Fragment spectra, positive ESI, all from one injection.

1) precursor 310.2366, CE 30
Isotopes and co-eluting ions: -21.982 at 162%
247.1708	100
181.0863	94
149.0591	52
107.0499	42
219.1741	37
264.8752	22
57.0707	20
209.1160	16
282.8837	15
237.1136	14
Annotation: Likely formula C18H28O3 ([M+NH4]+, ion C18H32NO3+). Confidence 0.93. RT 16.4 min.
Peaks: m/z 247.1708 C16H23O2+ (loss of C2H9NO); m/z 219.1741 C15H23O+ (loss of C3H9NO2); m/z 181.0863 C10H13O3+; m/z 107.0499 C7H7O+; m/z 57.0707 C4H9+

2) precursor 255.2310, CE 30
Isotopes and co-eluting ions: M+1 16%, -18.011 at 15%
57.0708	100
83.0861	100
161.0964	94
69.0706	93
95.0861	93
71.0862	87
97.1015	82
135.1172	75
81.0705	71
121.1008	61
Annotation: The ion is C16H31O2+. Confidence 1.00. RT 16.3 min.
Peaks: m/z 135.1172 C10H15+; m/z 121.1008 C9H13+; m/z 97.1015 C7H13+; m/z 95.0861 C7H11+; m/z 83.0861 C6H11+; m/z 81.0705 C6H9+; m/z 71.0862 C5H11+; m/z 69.0706 C5H9+; m/z 57.0708 C4H9+

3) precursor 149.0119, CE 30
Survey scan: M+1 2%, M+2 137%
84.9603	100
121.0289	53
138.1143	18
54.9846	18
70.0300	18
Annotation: Unassigned. RT 16.3 min.

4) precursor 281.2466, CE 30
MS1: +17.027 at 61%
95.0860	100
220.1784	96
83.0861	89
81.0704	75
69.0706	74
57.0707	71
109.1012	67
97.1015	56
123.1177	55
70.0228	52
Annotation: The ion is C18H33O2+. Confidence 1.00. RT 16.4 min.
Peaks: m/z 123.1177 C9H15+; m/z 109.1012 C8H13+; m/z 97.1015 C7H13+; m/z 95.0860 C7H11+; m/z 83.0861 C6H11+; m/z 81.0704 C6H9+; m/z 69.0706 C5H9+; m/z 57.0707 C4H9+

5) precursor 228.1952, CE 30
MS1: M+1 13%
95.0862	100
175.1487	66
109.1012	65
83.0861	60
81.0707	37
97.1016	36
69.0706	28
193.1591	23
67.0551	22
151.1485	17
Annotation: The ion is C13H26NO2+. Likely class: Fatty Acyls. Confidence 1.00. RT 16.3 min.
Peaks: m/z 193.1591 C13H21O+ (loss of H2O + NH3); m/z 175.1487 C13H19+ (loss of 2 H2O + NH3); m/z 151.1485 C11H19+ (loss of C2H7NO2); m/z 109.1012 C8H13+; m/z 97.1016 C7H13+; m/z 95.0862 C7H11+; m/z 83.0861 C6H11+; m/z 81.0707 C6H9+; m/z 69.0706 C5H9+; m/z 67.0551 C5H7+

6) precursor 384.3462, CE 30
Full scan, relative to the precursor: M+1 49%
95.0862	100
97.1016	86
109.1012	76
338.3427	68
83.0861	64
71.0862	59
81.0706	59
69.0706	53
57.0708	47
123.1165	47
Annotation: The ion is C23H46NO3+. Confidence 0.99. RT 16.4 min.
Peaks: m/z 338.3427 C22H44NO+ (loss of CH2O2); m/z 123.1165 C9H15+; m/z 109.1012 C8H13+; m/z 97.1016 C7H13+; m/z 95.0862 C7H11+; m/z 83.0861 C6H11+; m/z 81.0706 C6H9+; m/z 71.0862 C5H11+; m/z 69.0706 C5H9+; m/z 57.0708 C4H9+

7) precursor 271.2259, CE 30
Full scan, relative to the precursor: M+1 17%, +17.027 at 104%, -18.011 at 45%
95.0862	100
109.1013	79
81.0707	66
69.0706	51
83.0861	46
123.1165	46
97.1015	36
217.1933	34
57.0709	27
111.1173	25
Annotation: Likely formula C16H30O3 ([M+H]+, ion C16H31O3+). Likely class: Fatty Acyls. Confidence 0.90. RT 16.3 min.
Peaks: m/z 123.1165 C9H15+; m/z 111.1173 C8H15+; m/z 109.1013 C8H13+; m/z 97.1015 C7H13+; m/z 95.0862 C7H11+; m/z 83.0861 C6H11+; m/z 81.0707 C6H9+; m/z 69.0706 C5H9+; m/z 57.0709 C4H9+

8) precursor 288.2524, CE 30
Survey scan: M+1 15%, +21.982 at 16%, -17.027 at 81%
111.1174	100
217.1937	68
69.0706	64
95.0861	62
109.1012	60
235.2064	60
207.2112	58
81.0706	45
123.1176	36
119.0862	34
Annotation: Likely formula C16H30O3 ([M+NH4]+, ion C16H34NO3+). Confidence 0.97. RT 16.3 min.
Peaks: m/z 235.2064 C16H27O+ (loss of 2 H2O + NH3); m/z 207.2112 C15H27+ (loss of CH7NO3); m/z 123.1176 C9H15+; m/z 119.0862 C9H11+; m/z 111.1174 C8H15+; m/z 109.1012 C8H13+; m/z 95.0861 C7H11+; m/z 81.0706 C6H9+; m/z 69.0706 C5H9+

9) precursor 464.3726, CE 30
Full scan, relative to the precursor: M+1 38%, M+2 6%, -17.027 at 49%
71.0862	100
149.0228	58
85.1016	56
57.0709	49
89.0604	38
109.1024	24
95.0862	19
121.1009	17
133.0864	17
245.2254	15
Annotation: The ion is C28H50NO4+. Confidence 1.00. RT 16.3 min.
Peaks: m/z 149.0228 C8H5O3+; m/z 121.1009 C9H13+; m/z 109.1024 C8H13+; m/z 95.0862 C7H11+; m/z 85.1016 C6H13+; m/z 71.0862 C5H11+; m/z 57.0709 C4H9+

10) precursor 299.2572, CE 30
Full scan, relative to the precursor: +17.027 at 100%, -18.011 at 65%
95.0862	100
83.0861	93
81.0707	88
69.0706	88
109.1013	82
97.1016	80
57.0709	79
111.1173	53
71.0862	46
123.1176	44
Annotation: The ion is C18H35O3+. Confidence 1.00. RT 16.4 min.
Peaks: m/z 123.1176 C9H15+; m/z 111.1173 C8H15+; m/z 109.1013 C8H13+; m/z 97.1016 C7H13+; m/z 95.0862 C7H11+; m/z 83.0861 C6H11+; m/z 81.0707 C6H9+; m/z 71.0862 C5H11+; m/z 69.0706 C5H9+; m/z 57.0709 C4H9+

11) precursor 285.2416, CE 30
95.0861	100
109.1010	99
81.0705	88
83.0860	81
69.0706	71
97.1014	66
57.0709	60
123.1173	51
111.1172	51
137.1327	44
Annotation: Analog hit: FA 18:2;O | [M+H]+ | delta -12.0000 | -C. Likely C17H32O3, observed as [M+H]+. The formula is firmer than the structure. RT 16.4 min.
Peaks: m/z 137.1327 C10H17+; m/z 123.1173 C9H15+; m/z 111.1172 C8H15+; m/z 109.1010 C8H13+; m/z 97.1014 C7H13+; m/z 95.0861 C7H11+; m/z 83.0860 C6H11+; m/z 81.0705 C6H9+; m/z 69.0706 C5H9+; m/z 57.0709 C4H9+

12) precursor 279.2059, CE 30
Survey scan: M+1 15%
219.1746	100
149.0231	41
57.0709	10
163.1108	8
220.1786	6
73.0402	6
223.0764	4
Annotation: Likely formula C16H26N2O2 ([M+H]+, ion C16H27N2O2+). Likely class: Benzene and substituted derivatives. Confidence 0.97. RT 16.3 min.
Peaks: m/z 219.1746 C15H23O+ (loss of CH4N2O); m/z 73.0402 C2H5N2O+; m/z 57.0709 C4H9+
Chance of each structure for C16H26N2O2 [M+H]+: 0.26 (3,5-ditert-butyl-4-hydroxyphenyl)methylurea, CC(C)(C)c1cc(CNC(N)=O)cc(C(C)(C)C)c1O; 0.12 CN(Cc1cc(C(C)(C)C)c(O)c(C(C)(C)C)c1)N=O (in silico); 0.62 something else

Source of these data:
Organism: Homo sapiens
Acquired on: Agilent 6545 QTOF
Strain: MDA-MB-231
Genotype: control (empty vector)
Extract: 80% methanol
Material: breast cancer cells
Run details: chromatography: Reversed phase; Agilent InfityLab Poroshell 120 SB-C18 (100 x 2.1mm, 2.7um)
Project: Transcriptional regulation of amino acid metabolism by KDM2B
